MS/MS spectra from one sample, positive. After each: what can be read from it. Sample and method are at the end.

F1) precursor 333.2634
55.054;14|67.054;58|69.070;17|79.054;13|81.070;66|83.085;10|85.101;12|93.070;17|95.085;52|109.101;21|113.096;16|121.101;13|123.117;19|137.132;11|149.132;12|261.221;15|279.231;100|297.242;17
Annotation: Likely formula C18H36O5 ([M+H]+, ion C18H37O5+). Likely class: Fatty Acyls. Confidence 0.99. It comes off at 352 s.
Fragment ions: m/z 55.054 C4H7+; m/z 67.054 C5H7+; m/z 69.070 C5H9+; m/z 79.054 C6H7+; m/z 81.070 C6H9+; m/z 83.085 C6H11+; m/z 85.101 C6H13+; m/z 93.070 C7H9+; m/z 95.085 C7H11+; m/z 109.101 C8H13+; m/z 113.096 C7H13O+; m/z 121.101 C9H13+; m/z 123.117 C9H15+; m/z 137.132 C10H17+; m/z 149.132 C11H17+; m/z 261.221 C18H29O+ (H8O4 lost); m/z 279.231 C18H31O2+ (3 H2O lost); m/z 297.242 C18H33O3+ (2 H2O lost)
Ranked candidates for C18H36O5 [M+H]+: CCCCCC(O)C(O)CC(O)CCCCCCCCC(=O)O (in silico): 5%; 9,10,13-trihydroxystearic acid, CCCCCC(O)CCC(O)C(O)CCCCCCCC(=O)O: 4%; 9,12,13-trihydroxyoctadecanoic acid, CCCCCC(O)C(O)CCC(O)CCCCCCCC(=O)O (in silico): 3%; none of these: 88%

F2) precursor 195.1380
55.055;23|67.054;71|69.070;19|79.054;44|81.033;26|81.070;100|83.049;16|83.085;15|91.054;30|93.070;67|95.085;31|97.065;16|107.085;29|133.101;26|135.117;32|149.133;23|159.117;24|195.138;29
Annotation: Composition C12H19O2+; not identified further. Confidence 1.00. It comes off at 352 s.
Fragment ions: m/z 55.055 C4H7+; m/z 67.054 C5H7+; m/z 69.070 C5H9+; m/z 79.054 C6H7+; m/z 81.033 C5H5O+; m/z 81.070 C6H9+; m/z 83.049 C5H7O+; m/z 83.085 C6H11+; m/z 91.054 C7H7+; m/z 93.070 C7H9+; m/z 95.085 C7H11+; m/z 97.065 C6H9O+ (C6H10O lost); m/z 107.085 C8H11+ (C4H8O2 lost); m/z 133.101 C10H13+ (C2H6O2 lost); m/z 135.117 C10H15+ (C2H4O2 lost); m/z 149.133 C11H17+ (CH2O2 lost); m/z 159.117 C12H15+ (2 H2O lost); m/z 195.138 C12H19O2+ precursor

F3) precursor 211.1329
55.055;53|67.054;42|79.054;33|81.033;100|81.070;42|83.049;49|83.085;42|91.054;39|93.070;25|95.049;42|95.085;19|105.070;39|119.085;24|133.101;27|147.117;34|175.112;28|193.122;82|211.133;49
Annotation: Composition C12H19O3+; not identified further. Confidence 1.00. It comes off at 352 s.
Fragment ions: m/z 55.055 C4H7+; m/z 67.054 C5H7+; m/z 79.054 C6H7+; m/z 81.033 C5H5O+; m/z 81.070 C6H9+; m/z 83.049 C5H7O+; m/z 83.085 C6H11+; m/z 91.054 C7H7+; m/z 93.070 C7H9+; m/z 95.049 C6H7O+; m/z 95.085 C7H11+; m/z 105.070 C8H9+; m/z 119.085 C9H11+ (C3H8O3 lost); m/z 133.101 C10H13+ (C2H6O3 lost); m/z 147.117 C11H15+ (CH2O2 + H2O lost); m/z 175.112 C12H15O+ (2 H2O lost); m/z 193.122 C12H17O2+ (H2O lost); m/z 211.133 C12H19O3+ precursor

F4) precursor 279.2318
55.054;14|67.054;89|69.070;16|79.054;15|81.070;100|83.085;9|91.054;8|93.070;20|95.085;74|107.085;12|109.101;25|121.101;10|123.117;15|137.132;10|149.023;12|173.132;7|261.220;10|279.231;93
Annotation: Composition C18H31O2+; not identified further. Likely class: Fatty Acyls. Confidence 1.00. It comes off at 353 s.
Fragment ions: m/z 55.054 C4H7+; m/z 67.054 C5H7+; m/z 69.070 C5H9+; m/z 79.054 C6H7+; m/z 81.070 C6H9+; m/z 83.085 C6H11+; m/z 91.054 C7H7+; m/z 93.070 C7H9+; m/z 95.085 C7H11+; m/z 107.085 C8H11+; m/z 109.101 C8H13+; m/z 121.101 C9H13+; m/z 123.117 C9H15+; m/z 137.132 C10H17+; m/z 261.220 C18H29O+ (H2O lost); m/z 279.231 C18H31O2+ precursor

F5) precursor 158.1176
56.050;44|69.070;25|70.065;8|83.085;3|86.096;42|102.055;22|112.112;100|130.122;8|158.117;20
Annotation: Likely formula C8H15NO2 ([M+H]+, ion C8H16NO2+). Confidence 0.86. It comes off at 353 s.
Fragment ions: m/z 56.050 C3H6N+; m/z 69.070 C5H9+ (C3H7NO2 lost); m/z 70.065 C4H8N+ (C4H8O2 lost); m/z 86.096 C5H12N+ (C3H4O2 lost); m/z 102.055 C4H8NO2+ (C4H8 lost); m/z 112.112 C7H14N+ (CH2O2 lost); m/z 130.122 C7H16NO+ (CO lost); m/z 158.117 C8H16NO2+ precursor
Ranked candidates for C8H15NO2 [M+H]+: 2-(ethenylamino)-4-methylpentanoic acid, C=CNC(CC(C)C)C(=O)O: 13%; 2-methyl-4-(2-methylpropyl)-1,3-oxazolidin-5-one, CC(C)CC1NC(C)OC1=O: 4%; none of these: 83%

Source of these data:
Source: Mus musculus
Acquired on: Q Exactive
Dataset: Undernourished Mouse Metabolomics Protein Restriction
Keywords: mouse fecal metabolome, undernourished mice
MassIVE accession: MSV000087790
